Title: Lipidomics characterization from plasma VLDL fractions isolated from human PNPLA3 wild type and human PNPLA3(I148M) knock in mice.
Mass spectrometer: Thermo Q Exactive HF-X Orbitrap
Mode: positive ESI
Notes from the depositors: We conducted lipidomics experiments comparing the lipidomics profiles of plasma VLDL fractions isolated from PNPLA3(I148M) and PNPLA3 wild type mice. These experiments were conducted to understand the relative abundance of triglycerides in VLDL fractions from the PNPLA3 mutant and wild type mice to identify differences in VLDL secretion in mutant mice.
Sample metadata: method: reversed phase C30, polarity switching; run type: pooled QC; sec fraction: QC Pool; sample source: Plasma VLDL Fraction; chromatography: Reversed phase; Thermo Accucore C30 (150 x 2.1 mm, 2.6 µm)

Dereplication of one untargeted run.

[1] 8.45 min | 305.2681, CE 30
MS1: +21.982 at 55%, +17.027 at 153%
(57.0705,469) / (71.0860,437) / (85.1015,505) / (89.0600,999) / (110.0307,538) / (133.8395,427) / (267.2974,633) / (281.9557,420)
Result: Likely formula C17H36O4 ([M+H]+, ion C17H37O4+).
Fragment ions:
  m/z 57.0705 C4H9+
  m/z 71.0860 C5H11+
  m/z 85.1015 C6H13+
Chance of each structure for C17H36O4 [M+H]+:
  2-[2-(2-undecoxyethoxy)ethoxy]ethanol, CCCCCCCCCCCOCCOCCOCCO, p=0.43
  CCCCCCCCCCOCCCOCCOCCO (in silico), p=0.04
  2-[2-[2-(8-methyldecoxy)ethoxy]ethoxy]ethanol, CCC(C)CCCCCCCOCCOCCOCCO, p=0.03
  none of these, p=0.50

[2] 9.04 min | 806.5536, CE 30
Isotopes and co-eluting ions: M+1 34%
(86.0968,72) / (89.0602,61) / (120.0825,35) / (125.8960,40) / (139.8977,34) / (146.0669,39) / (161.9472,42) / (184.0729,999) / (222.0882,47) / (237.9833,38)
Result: Composition C42H81NO11P+; not identified further. Likely class: Glycerophospholipids.
Fragment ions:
  m/z 86.0968 C5H12N+
  m/z 184.0729 C5H15NO4P+

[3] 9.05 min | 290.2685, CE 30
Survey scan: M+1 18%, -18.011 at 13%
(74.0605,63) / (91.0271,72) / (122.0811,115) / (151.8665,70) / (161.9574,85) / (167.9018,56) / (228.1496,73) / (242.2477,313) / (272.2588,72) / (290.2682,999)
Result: Composition C16H36NO3+; not identified further.
Fragment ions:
  m/z 74.0605 C3H8NO+
  m/z 122.0811 C4H12NO3+ (C12H24 lost)
  m/z 242.2477 C15H32NO+ (CH4O2 lost)
  m/z 272.2588 C16H34NO2+ (H2O lost)
  m/z 290.2682 C16H36NO3+ (precursor)

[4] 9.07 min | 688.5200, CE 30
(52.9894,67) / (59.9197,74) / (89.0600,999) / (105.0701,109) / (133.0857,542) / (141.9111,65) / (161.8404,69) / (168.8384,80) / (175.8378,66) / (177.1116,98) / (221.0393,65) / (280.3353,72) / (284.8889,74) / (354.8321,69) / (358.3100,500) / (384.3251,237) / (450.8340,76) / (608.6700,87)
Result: Composition C34H74NO12+; not identified further. Likely class: Organooxygen compounds.
Fragment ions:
  m/z 89.0600 C4H9O2+
  m/z 105.0701 C8H9+
  m/z 133.0857 C6H13O3+
  m/z 177.1116 C8H17O4+
  m/z 358.3100 C24H40NO+

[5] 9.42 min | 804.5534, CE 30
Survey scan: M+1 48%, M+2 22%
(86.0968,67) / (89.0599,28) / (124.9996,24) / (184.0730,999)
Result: Fragments are those of a phosphatidylcholine. Mass fits PC 38:7, C46H78NO8P, as [M+H]+. Sum composition; the individual chains are not resolved.
Fragment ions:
  m/z 86.0968 C5H12N+
  m/z 184.0730 C5H15NO4P+
